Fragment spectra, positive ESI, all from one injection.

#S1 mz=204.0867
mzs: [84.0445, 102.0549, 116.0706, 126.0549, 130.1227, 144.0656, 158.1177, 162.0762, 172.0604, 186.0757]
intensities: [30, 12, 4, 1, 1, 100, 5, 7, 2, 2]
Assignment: Ion formula C8H14NO5+; adduct and structure open. RT = 128 s.
Assigned peaks: m/z 84.0445 C4H6NO+; m/z 102.0549 C4H8NO2+; m/z 116.0706 C5H10NO2+ (C3H4O3 lost); m/z 144.0656 C6H10NO3+ (C2H4O2 lost); m/z 162.0762 C6H12NO4+ (C2H2O lost)

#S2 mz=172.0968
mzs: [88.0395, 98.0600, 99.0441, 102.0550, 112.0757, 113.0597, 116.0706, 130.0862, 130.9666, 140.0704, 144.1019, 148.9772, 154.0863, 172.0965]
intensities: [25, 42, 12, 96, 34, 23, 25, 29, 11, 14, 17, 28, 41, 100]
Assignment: Ion formula C8H14NO3+; adduct and structure open. RT = 130 s.
Assigned peaks: m/z 88.0395 C3H6NO2+ (C5H8O lost); m/z 98.0600 C5H8NO+ (C3H6O2 lost); m/z 99.0441 C5H7O2+ (C3H7NO lost); m/z 102.0550 C4H8NO2+ (C4H6O lost); m/z 112.0757 C6H10NO+ (C2H4O2 lost); m/z 113.0597 C6H9O2+ (C2H5NO lost); m/z 116.0706 C5H10NO2+ (C3H4O lost); m/z 130.0862 C6H12NO2+ (C2H2O lost); m/z 140.0704 C7H10NO2+ (CH4O lost); m/z 144.1019 C7H14NO2+ (CO lost); m/z 154.0863 C8H12NO2+ (H2O lost); m/z 172.0965 C8H14NO3+ (precursor)

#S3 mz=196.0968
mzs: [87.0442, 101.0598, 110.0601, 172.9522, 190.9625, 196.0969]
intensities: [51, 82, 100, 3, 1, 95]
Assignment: Ion C10H14NO3+, likely [M+H]+ of C10H13NO3; structure open. RT = 130 s.
Assigned peaks: m/z 87.0442 C4H7O2+; m/z 101.0598 C5H9O2+ (C5H5NO lost); m/z 110.0601 C6H8NO+ (C4H6O2 lost); m/z 196.0969 C10H14NO3+ (precursor)

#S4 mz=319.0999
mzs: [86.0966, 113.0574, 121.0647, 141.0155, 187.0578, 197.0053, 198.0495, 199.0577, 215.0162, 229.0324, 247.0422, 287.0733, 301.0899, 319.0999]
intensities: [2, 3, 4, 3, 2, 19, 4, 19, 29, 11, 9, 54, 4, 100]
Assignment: Ion C11H20NaO9+, likely [M+Na]+ of C11H20O9; structure open. RT = 131 s.
Assigned peaks: m/z 113.0574 C4H10NaO2+; m/z 121.0647 C8H9O+; m/z 141.0155 C4H6NaO4+; m/z 199.0577 C7H12NaO5+; m/z 215.0162 C6H8NaO7+; m/z 229.0324 C7H10NaO7+ (C4H10O2 lost); m/z 247.0422 C7H12NaO8+ (C4H8O lost); m/z 287.0733 C10H16NaO8+ (CH4O lost); m/z 301.0899 C11H18NaO8+ (H2O lost); m/z 319.0999 C11H20NaO9+ (precursor)

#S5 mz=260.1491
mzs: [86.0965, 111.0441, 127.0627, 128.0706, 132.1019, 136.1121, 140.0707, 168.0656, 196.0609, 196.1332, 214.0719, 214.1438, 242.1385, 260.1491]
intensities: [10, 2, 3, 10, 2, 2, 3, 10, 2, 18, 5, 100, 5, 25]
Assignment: Ion C12H22NO5+, likely [M+H]+ of C12H21NO5; structure open. Likely class: Carboxylic acids and derivatives. RT = 131 s.
Assigned peaks: m/z 86.0965 C5H12N+; m/z 128.0706 C6H10NO2+; m/z 196.1332 C11H18NO2+ (CH2O2 + H2O lost); m/z 214.1438 C11H20NO3+ (CH2O2 lost); m/z 242.1385 C12H20NO4+ (H2O lost); m/z 260.1491 C12H22NO5+ (precursor)

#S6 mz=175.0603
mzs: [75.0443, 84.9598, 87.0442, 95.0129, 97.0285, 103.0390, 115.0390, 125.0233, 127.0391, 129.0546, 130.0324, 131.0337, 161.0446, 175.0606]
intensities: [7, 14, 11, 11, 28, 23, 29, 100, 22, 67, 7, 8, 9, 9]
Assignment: Ion formula C7H11O5+; adduct and structure open. RT = 132 s.
Assigned peaks: m/z 75.0443 C3H7O2+; m/z 87.0442 C4H7O2+ (C3H4O3 lost); m/z 95.0129 C5H3O2+ (C2H8O3 lost); m/z 97.0285 C5H5O2+ (C2H6O3 lost); m/z 103.0390 C4H7O3+ (C3H4O2 lost); m/z 115.0390 C5H7O3+ (C2H4O2 lost); m/z 125.0233 C6H5O3+ (CH6O2 lost); m/z 127.0391 C6H7O3+ (CH4O2 lost); m/z 129.0546 C6H9O3+ (CH2O2 lost); m/z 131.0337 C5H7O4+ (C2H4O lost); m/z 161.0446 C6H9O5+ (CH2 lost); m/z 175.0606 C7H11O5+ (precursor)

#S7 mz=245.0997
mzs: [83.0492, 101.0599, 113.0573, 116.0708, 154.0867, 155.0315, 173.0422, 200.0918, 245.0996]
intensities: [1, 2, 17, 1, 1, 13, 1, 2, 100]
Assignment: Ion C9H18NaO6+, likely [M+Na]+ of C9H18O6; structure open. RT = 132 s.
Assigned peaks: m/z 83.0492 C5H7O+; m/z 101.0599 C5H9O2+; m/z 113.0573 C4H10NaO2+; m/z 155.0315 C5H8NaO4+ (C4H10O2 lost); m/z 173.0422 C5H10NaO5+ (C4H8O lost); m/z 245.0996 C9H18NaO6+ (precursor)

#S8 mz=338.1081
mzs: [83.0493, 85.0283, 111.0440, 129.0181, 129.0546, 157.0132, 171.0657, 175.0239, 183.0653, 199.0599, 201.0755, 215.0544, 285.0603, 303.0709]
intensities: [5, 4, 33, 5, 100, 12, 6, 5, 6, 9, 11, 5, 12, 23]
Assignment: Ion formula C12H20NO10+; adduct and structure open. RT = 132 s.
Assigned peaks: m/z 83.0493 C5H7O+; m/z 111.0440 C6H7O2+; m/z 129.0181 C5H5O4+; m/z 129.0546 C6H9O3+; m/z 157.0132 C6H5O5+; m/z 171.0657 C8H11O4+; m/z 175.0239 C6H7O6+; m/z 183.0653 C9H11O4+; m/z 199.0599 C9H11O5+; m/z 201.0755 C9H13O5+; m/z 215.0544 C9H11O6+; m/z 285.0603 C12H13O8+ (2 H2O + NH3 lost); m/z 303.0709 C12H15O9+ (H2O + NH3 lost)

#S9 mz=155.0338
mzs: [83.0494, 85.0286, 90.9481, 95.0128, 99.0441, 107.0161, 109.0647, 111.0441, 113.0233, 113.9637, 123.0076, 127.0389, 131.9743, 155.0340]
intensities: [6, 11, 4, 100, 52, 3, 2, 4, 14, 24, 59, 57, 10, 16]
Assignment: Ion formula C7H7O4+; adduct and structure open. RT = 133 s.
Assigned peaks: m/z 83.0494 C5H7O+ (C2O3 lost); m/z 85.0286 C4H5O2+ (C3H2O2 lost); m/z 95.0128 C5H3O2+ (C2H4O2 lost); m/z 99.0441 C5H7O2+ (C2O2 lost); m/z 113.0233 C5H5O3+ (C2H2O lost); m/z 127.0389 C6H7O3+ (CO lost); m/z 155.0340 C7H7O4+ (precursor)

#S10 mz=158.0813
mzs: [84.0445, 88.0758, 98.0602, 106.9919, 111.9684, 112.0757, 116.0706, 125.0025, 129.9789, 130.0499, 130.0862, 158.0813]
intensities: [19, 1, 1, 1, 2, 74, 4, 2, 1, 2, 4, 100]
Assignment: Ion formula C7H12NO3+; adduct and structure open. Likely class: Carboxylic acids and derivatives. RT = 133 s.
Assigned peaks: m/z 84.0445 C4H6NO+ (C3H6O2 lost); m/z 112.0757 C6H10NO+ (CH2O2 lost); m/z 116.0706 C5H10NO2+ (C2H2O lost); m/z 130.0862 C6H12NO2+ (CO lost); m/z 158.0813 C7H12NO3+ (precursor)

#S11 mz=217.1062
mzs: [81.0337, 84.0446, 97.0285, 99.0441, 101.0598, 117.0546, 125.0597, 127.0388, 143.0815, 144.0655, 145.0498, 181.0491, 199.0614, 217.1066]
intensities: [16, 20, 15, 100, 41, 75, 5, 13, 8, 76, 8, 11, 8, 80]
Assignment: Ion formula C10H17O5+; adduct and structure open. RT = 134 s.
Assigned peaks: m/z 81.0337 C5H5O+; m/z 97.0285 C5H5O2+; m/z 99.0441 C5H7O2+; m/z 101.0598 C5H9O2+; m/z 117.0546 C5H9O3+; m/z 125.0597 C7H9O2+ (C3H8O3 lost); m/z 127.0388 C6H7O3+ (C4H10O2 lost); m/z 145.0498 C6H9O4+ (C4H8O lost); m/z 217.1066 C10H17O5+ (precursor)

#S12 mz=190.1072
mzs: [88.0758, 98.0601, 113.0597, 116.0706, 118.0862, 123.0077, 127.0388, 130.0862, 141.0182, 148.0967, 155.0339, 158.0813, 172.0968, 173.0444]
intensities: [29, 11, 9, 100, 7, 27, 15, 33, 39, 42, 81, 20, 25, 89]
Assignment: Ion formula C8H16NO4+; adduct and structure open. RT = 135 s.
Assigned peaks: m/z 88.0758 C4H10NO+; m/z 98.0601 C5H8NO+ (C3H8O3 lost); m/z 113.0597 C6H9O2+ (C2H7NO2 lost); m/z 116.0706 C5H10NO2+ (C3H6O2 lost); m/z 118.0862 C5H12NO2+ (C3H4O2 lost); m/z 127.0388 C6H7O3+ (C2H9NO lost); m/z 130.0862 C6H12NO2+ (C2H4O2 lost); m/z 148.0967 C6H14NO3+ (C2H2O lost); m/z 158.0813 C7H12NO3+ (CH4O lost); m/z 172.0968 C8H14NO3+ (H2O lost)

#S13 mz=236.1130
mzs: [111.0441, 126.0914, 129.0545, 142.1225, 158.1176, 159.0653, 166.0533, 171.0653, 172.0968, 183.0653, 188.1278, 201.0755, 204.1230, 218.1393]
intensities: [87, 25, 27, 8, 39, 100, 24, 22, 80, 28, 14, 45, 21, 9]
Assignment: Ion formula C9H18NO6+; adduct and structure open. RT = 135 s.
Assigned peaks: m/z 111.0441 C6H7O2+; m/z 129.0545 C6H9O3+; m/z 158.1176 C8H16NO2+ (CH2O4 lost); m/z 159.0653 C7H11O4+ (C2H7NO2 lost); m/z 171.0653 C8H11O4+ (CH7NO2 lost); m/z 172.0968 C8H14NO3+ (CH2O2 + H2O lost); m/z 183.0653 C9H11O4+ (2 H2O + NH3 lost); m/z 201.0755 C9H13O5+ (H2O + NH3 lost)

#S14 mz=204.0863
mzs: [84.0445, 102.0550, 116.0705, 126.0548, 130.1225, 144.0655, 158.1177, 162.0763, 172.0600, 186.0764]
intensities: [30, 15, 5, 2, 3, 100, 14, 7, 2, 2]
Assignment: Ion formula C8H14NO5+; adduct and structure open. RT = 136 s.
Assigned peaks: m/z 84.0445 C4H6NO+; m/z 102.0550 C4H8NO2+; m/z 116.0705 C5H10NO2+ (C3H4O3 lost); m/z 144.0655 C6H10NO3+ (C2H4O2 lost); m/z 162.0763 C6H12NO4+ (C2H2O lost)

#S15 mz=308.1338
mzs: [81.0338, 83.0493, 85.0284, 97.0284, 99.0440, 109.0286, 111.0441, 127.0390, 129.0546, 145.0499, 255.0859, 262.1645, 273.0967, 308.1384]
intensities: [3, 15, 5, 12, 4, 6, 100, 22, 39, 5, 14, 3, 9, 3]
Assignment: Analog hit: 2-Hydroxy-4-(2-hydroxyethyl)phenyl-beta-D-glucopyranoside | OCCc1ccc(OC2OC(CO)C(O)C(O)C2O)c(O)c1 | [M+NH4]+ | delta -26.0157 | -C2H2. (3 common, 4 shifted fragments) So [M+NH4]+ of C12H18O8. The scaffold is a hypothesis. RT = 136 s.
Assigned peaks: m/z 85.0284 C4H5O2+; m/z 111.0441 C6H7O2+; m/z 127.0390 C6H7O3+; m/z 129.0546 C6H9O3+; m/z 145.0499 C6H9O4+; m/z 255.0859 C12H15O6+ (2 H2O + NH3 lost)

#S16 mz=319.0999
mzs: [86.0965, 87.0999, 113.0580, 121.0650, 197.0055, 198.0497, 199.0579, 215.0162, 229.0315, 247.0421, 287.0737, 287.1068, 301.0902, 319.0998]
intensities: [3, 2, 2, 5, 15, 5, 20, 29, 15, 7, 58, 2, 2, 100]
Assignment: Ion C11H20NaO9+, likely [M+Na]+ of C11H20O9; structure open. RT = 137 s.
Assigned peaks: m/z 121.0650 C8H9O+; m/z 199.0579 C7H12NaO5+; m/z 215.0162 C6H8NaO7+; m/z 229.0315 C7H10NaO7+ (C4H10O2 lost); m/z 247.0421 C7H12NaO8+ (C4H8O lost); m/z 287.0737 C10H16NaO8+ (CH4O lost); m/z 319.0998 C11H20NaO9+ (precursor)

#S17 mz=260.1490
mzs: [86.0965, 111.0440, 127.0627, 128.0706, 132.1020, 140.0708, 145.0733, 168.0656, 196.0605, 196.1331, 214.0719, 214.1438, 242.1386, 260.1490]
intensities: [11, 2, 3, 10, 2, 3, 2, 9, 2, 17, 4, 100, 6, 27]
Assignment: Ion C12H22NO5+, likely [M+H]+ of C12H21NO5; structure open. Likely class: Carboxylic acids and derivatives. RT = 138 s.
Assigned peaks: m/z 86.0965 C5H12N+; m/z 128.0706 C6H10NO2+; m/z 196.1331 C11H18NO2+ (CH2O2 + H2O lost); m/z 214.1438 C11H20NO3+ (CH2O2 lost); m/z 242.1386 C12H20NO4+ (H2O lost); m/z 260.1490 C12H22NO5+ (precursor)

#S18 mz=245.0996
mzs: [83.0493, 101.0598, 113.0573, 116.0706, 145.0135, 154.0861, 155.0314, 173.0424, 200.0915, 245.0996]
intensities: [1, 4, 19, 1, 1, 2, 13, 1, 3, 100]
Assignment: Ion C9H18NaO6+, likely [M+Na]+ of C9H18O6; structure open. RT = 138 s.
Assigned peaks: m/z 83.0493 C5H7O+; m/z 101.0598 C5H9O2+; m/z 113.0573 C4H10NaO2+; m/z 155.0314 C5H8NaO4+ (C4H10O2 lost); m/z 245.0996 C9H18NaO6+ (precursor)

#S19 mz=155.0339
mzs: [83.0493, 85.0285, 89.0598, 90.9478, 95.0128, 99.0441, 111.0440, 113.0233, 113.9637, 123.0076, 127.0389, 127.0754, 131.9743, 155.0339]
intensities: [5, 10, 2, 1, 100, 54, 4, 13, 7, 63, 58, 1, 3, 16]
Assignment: Ion formula C7H7O4+; adduct and structure open. RT = 138 s.
Assigned peaks: m/z 83.0493 C5H7O+ (C2O3 lost); m/z 85.0285 C4H5O2+ (C3H2O2 lost); m/z 95.0128 C5H3O2+ (C2H4O2 lost); m/z 99.0441 C5H7O2+ (C2O2 lost); m/z 113.0233 C5H5O3+ (C2H2O lost); m/z 127.0389 C6H7O3+ (CO lost); m/z 155.0339 C7H7O4+ (precursor)

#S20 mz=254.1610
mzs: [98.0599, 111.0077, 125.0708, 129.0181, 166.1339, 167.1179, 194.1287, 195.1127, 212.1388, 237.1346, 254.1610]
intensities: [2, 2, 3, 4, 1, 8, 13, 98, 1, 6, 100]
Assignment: Ion formula C11H20N5O2+; adduct and structure open. Likely class: Carboxylic acids and derivatives. RT = 139 s.
Assigned peaks: m/z 167.1179 C9H15N2O+ (C2H5N3O lost); m/z 194.1287 C10H16N3O+ (CH4N2O lost); m/z 195.1127 C10H15N2O2+ (CH5N3 lost); m/z 237.1346 C11H17N4O2+ (NH3 lost); m/z 254.1610 C11H20N5O2+ (precursor)

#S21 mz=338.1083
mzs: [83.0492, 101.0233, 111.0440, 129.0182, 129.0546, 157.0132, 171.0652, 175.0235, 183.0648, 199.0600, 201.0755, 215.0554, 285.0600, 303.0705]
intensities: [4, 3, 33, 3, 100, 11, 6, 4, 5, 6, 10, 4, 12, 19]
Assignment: Ion formula C12H20NO10+; adduct and structure open. RT = 139 s.
Assigned peaks: m/z 83.0492 C5H7O+; m/z 111.0440 C6H7O2+; m/z 129.0546 C6H9O3+; m/z 157.0132 C6H5O5+; m/z 171.0652 C8H11O4+; m/z 183.0648 C9H11O4+; m/z 199.0600 C9H11O5+; m/z 201.0755 C9H13O5+; m/z 285.0600 C12H13O8+ (2 H2O + NH3 lost); m/z 303.0705 C12H15O9+ (H2O + NH3 lost)

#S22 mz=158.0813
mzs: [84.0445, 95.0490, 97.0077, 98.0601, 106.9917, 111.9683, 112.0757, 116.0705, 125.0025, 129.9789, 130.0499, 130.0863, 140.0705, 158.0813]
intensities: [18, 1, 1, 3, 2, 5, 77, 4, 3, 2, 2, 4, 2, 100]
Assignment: Ion formula C7H12NO3+; adduct and structure open. Likely class: Carboxylic acids and derivatives. RT = 139 s.
Assigned peaks: m/z 84.0445 C4H6NO+ (C3H6O2 lost); m/z 98.0601 C5H8NO+ (C2H4O2 lost); m/z 112.0757 C6H10NO+ (CH2O2 lost); m/z 116.0705 C5H10NO2+ (C2H2O lost); m/z 130.0863 C6H12NO2+ (CO lost); m/z 158.0813 C7H12NO3+ (precursor)
Possible structures (probability): 0.10 2-(ethylamino)pentanedioic acid, CCNC(CCC(=O)O)C(=O)O as [M+H-H2O]+; 0.06 1-ethyl-5-oxopyrrolidine-2-carboxylic acid, CCN1C(=O)CCC1C(=O)O as [M+H]+; 0.84 none of these

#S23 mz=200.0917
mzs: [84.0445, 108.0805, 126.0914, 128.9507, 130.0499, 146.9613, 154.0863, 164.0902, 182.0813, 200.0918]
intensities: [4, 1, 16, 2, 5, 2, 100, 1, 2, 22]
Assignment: Ion formula C9H14NO4+; adduct and structure open. Likely class: Carboxylic acids and derivatives. RT = 139 s.
Assigned peaks: m/z 84.0445 C4H6NO+; m/z 126.0914 C7H12NO+ (C2H2O3 lost); m/z 130.0499 C5H8NO3+ (C4H6O lost); m/z 154.0863 C8H12NO2+ (CH2O2 lost); m/z 200.0918 C9H14NO4+ (precursor)

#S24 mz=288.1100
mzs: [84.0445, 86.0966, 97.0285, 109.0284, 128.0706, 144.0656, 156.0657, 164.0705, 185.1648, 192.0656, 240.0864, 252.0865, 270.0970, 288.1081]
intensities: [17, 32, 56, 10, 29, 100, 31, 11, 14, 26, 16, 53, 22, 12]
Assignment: Ion formula C12H18NO7+; adduct and structure open. RT = 140 s.
Assigned peaks: m/z 84.0445 C4H6NO+; m/z 86.0966 C5H12N+; m/z 97.0285 C5H5O2+; m/z 109.0284 C6H5O2+; m/z 128.0706 C6H10NO2+; m/z 144.0656 C6H10NO3+; m/z 156.0657 C7H10NO3+; m/z 164.0705 C9H10NO2+; m/z 192.0656 C10H10NO3+ (C2H8O4 lost); m/z 240.0864 C11H14NO5+ (CH4O2 lost); m/z 252.0865 C12H14NO5+ (2 H2O lost); m/z 270.0970 C12H16NO6+ (H2O lost); m/z 288.1081 C12H18NO7+ (precursor)

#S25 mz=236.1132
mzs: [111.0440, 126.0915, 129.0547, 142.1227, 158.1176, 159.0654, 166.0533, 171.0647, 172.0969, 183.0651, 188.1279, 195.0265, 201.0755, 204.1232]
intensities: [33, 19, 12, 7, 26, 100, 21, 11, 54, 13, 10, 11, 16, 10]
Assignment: Ion formula C9H18NO6+; adduct and structure open. RT = 141 s.
Assigned peaks: m/z 111.0440 C6H7O2+; m/z 129.0547 C6H9O3+; m/z 158.1176 C8H16NO2+ (CH2O4 lost); m/z 159.0654 C7H11O4+ (C2H7NO2 lost); m/z 171.0647 C8H11O4+ (CH7NO2 lost); m/z 172.0969 C8H14NO3+ (CH2O2 + H2O lost); m/z 183.0651 C9H11O4+ (2 H2O + NH3 lost); m/z 201.0755 C9H13O5+ (H2O + NH3 lost)

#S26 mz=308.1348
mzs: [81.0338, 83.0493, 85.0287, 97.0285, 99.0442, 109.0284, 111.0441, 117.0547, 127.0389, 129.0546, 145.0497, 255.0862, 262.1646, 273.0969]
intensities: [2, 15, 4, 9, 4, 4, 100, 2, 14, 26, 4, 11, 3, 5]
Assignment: Ion C12H22NO8+, likely [M+NH4]+ of C12H18O8; structure open. Likely class: Organooxygen compounds. RT = 141 s.
Assigned peaks: m/z 83.0493 C5H7O+; m/z 85.0287 C4H5O2+; m/z 97.0285 C5H5O2+; m/z 109.0284 C6H5O2+; m/z 111.0441 C6H7O2+; m/z 127.0389 C6H7O3+; m/z 129.0546 C6H9O3+; m/z 255.0862 C12H15O6+ (2 H2O + NH3 lost); m/z 273.0969 C12H17O7+ (H2O + NH3 lost)
Possible structures for C12H18O8 [M+NH4]+ (probability): 0.08 OCc1ccc(COC2OC(CO)C(O)C(O)C2O)o1; 0.04 OCc1occc1COC1OC(CO)C(O)C(O)C1O; 0.88 none of these

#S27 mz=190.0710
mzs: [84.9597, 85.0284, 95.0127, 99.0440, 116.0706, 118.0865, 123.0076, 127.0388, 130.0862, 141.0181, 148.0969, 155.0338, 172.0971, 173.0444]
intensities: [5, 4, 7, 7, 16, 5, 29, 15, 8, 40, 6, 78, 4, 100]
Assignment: Ion C7H12NO5+, likely [M+NH4]+ of C7H8O5; structure open. RT = 143 s.
Assigned peaks: m/z 95.0127 C5H3O2+ (C2H9NO3 lost); m/z 99.0440 C5H7O2+ (C2H5NO3 lost); m/z 127.0388 C6H7O3+ (CH5NO2 lost); m/z 141.0181 C6H5O4+ (CH7NO lost); m/z 155.0338 C7H7O4+ (H2O + NH3 lost); m/z 173.0444 C7H9O5+ (NH3 lost)

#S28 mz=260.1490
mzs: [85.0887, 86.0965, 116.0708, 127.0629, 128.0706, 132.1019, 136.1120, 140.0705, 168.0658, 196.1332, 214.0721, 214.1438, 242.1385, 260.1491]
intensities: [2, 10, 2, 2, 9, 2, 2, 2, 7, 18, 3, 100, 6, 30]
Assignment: Ion C12H22NO5+, likely [M+H]+ of C12H21NO5; structure open. Likely class: Carboxylic acids and derivatives. RT = 143 s.
Assigned peaks: m/z 86.0965 C5H12N+; m/z 128.0706 C6H10NO2+; m/z 196.1332 C11H18NO2+ (CH2O2 + H2O lost); m/z 214.1438 C11H20NO3+ (CH2O2 lost); m/z 242.1385 C12H20NO4+ (H2O lost); m/z 260.1491 C12H22NO5+ (precursor)

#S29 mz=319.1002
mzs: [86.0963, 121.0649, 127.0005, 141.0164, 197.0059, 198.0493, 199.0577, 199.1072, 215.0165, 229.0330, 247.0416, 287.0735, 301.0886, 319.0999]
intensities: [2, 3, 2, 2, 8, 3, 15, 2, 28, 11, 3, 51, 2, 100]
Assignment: Ion C11H20NaO9+, likely [M+Na]+ of C11H20O9; structure open. RT = 143 s.
Assigned peaks: m/z 121.0649 C8H9O+; m/z 141.0164 C4H6NaO4+; m/z 199.0577 C7H12NaO5+; m/z 215.0165 C6H8NaO7+; m/z 229.0330 C7H10NaO7+ (C4H10O2 lost); m/z 247.0416 C7H12NaO8+ (C4H8O lost); m/z 287.0735 C10H16NaO8+ (CH4O lost); m/z 319.0999 C11H20NaO9+ (precursor)

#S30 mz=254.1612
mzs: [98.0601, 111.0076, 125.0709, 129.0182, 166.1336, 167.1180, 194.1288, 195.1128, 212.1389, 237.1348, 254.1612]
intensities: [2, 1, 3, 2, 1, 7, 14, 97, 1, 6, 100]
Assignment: Ion formula C11H20N5O2+; adduct and structure open. Likely class: Carboxylic acids and derivatives. RT = 144 s.
Assigned peaks: m/z 167.1180 C9H15N2O+ (C2H5N3O lost); m/z 194.1288 C10H16N3O+ (CH4N2O lost); m/z 195.1128 C10H15N2O2+ (CH5N3 lost); m/z 237.1348 C11H17N4O2+ (NH3 lost); m/z 254.1612 C11H20N5O2+ (precursor)

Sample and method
Organism or sample type: Serratia plymuthica
Mass spectrometer: Q-Exactive
Preparation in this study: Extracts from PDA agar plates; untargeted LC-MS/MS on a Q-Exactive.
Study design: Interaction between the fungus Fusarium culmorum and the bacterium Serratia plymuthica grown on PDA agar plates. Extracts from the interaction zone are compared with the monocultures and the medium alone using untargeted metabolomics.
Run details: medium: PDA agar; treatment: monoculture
Project: Fusarium - Serratia Interaction
Tags: Fusarium, Serratia, Microbial Interaction, Non-targted Metabolomics
Repository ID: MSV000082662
